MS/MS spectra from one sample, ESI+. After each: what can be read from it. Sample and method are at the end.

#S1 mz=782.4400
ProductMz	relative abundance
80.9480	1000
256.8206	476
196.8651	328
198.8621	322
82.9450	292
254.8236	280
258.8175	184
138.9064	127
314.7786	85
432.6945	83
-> Not annotated. Retention time: 0.3 min.

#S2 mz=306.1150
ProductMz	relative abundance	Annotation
186.0737	1000	C6H13NNaO4+
80.9480	448
306.1131	447	C10H21NNaO8+ precursor
143.0315	173	C4H8NaO4+
184.0641	134
148.0967	123	C6H14NO3+
184.0964	110	C9H14NO3+
174.1126	99	C8H16NO3+
132.0658	76	C5H10NO3+
158.0815	71	C7H12NO3+
-> Likely formula C10H21NO8 ([M+Na]+, ion C10H21NNaO8+). Likely class: Organooxygen compounds. Retention time: 0.3 min.
Possible structures for C10H21NO8 [M+Na]+ (probability): O=CC(NCC(O)C(O)CO)C(O)C(O)C(O)CO 0.15; something else 0.85

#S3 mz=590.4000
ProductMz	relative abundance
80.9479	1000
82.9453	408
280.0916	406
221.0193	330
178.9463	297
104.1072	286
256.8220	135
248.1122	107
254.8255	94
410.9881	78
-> Unassigned. Retention time: 0.3 min.

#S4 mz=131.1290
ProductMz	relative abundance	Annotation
72.0810	1000	C4H10N+ (CH5N3 lost)
60.0560	356
114.1026	293	C5H12N3+ (NH3 lost)
115.0866	205
98.0601	175
131.1292	147	C5H15N4+ precursor
86.0964	86
97.0760	57
70.0654	31
84.0808	28
-> Likely formula C5H14N4 ([M+H]+, ion C5H15N4+). Retention time: 0.2 min.
Possible structures for C5H14N4 [M+H]+ (probability): Agmatine, N=C(N)NCCCCN 0.20; something else 0.80

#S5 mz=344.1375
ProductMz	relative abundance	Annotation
126.0220	1000	C2H8NO3S+
55.0547	224	C4H7+
83.0493	213	C5H7O+
308.1155	195	C12H22NO6S+ (2 H2O lost)
183.1016	180	C10H15O3+
165.0911	175	C10H13O2+
119.0856	140	C9H11+
192.0325	122
326.1265	117	C12H24NO7S+ (H2O lost)
266.0693	117	C9H16NO6S+ (C3H10O2 lost)
-> Likely formula C12H25NO8S ([M+H]+, ion C12H26NO8S+). Likely class: Fatty Acyls. Retention time: 0.3 min.
Possible structures for C12H25NO8S [M+H]+ (probability): Desacyl-carteriosulfonic acid, CC(O)CC(O)C(O)CC(O)CCC(=O)NCCS(=O)(=O)O 0.50; something else 0.50

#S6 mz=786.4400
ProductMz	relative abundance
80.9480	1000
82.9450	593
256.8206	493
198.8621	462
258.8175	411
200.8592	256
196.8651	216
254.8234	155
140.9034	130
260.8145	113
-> No annotation. Retention time: 0.3 min.

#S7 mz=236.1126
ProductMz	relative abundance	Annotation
218.1024	1000	C9H16NO5+ (H2O lost)
236.1146	122	C9H18NO6+ precursor
87.0441	121	C4H7O2+
57.0339	67	C3H5O+
104.0707	62	C4H10NO2+
178.9457	55
132.0655	54	C5H10NO3+
176.0658	52
219.1060	46
100.1120	41	C6H14N+
-> Likely formula C9H17NO6 ([M+H]+, ion C9H18NO6+). Retention time: 0.3 min.
Possible structures for C9H17NO6 [M+H]+ (probability): O=C(NC(CO)(CO)CO)C1COCCO1 0.20; O=C(O)C1CC(O)CN1CC(O)C(O)CO 0.03; something else 0.77

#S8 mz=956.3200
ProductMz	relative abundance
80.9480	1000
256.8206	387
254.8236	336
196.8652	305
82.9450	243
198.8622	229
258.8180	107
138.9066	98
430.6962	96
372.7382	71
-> Unassigned. Retention time: 0.3 min.

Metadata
Source given for the study: environmental samples
Acquired on: Q Exactive
Preparation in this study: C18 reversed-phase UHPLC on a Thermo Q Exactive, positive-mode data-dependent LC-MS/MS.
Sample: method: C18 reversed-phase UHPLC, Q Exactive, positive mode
Title: EMP 500 Metabolomics
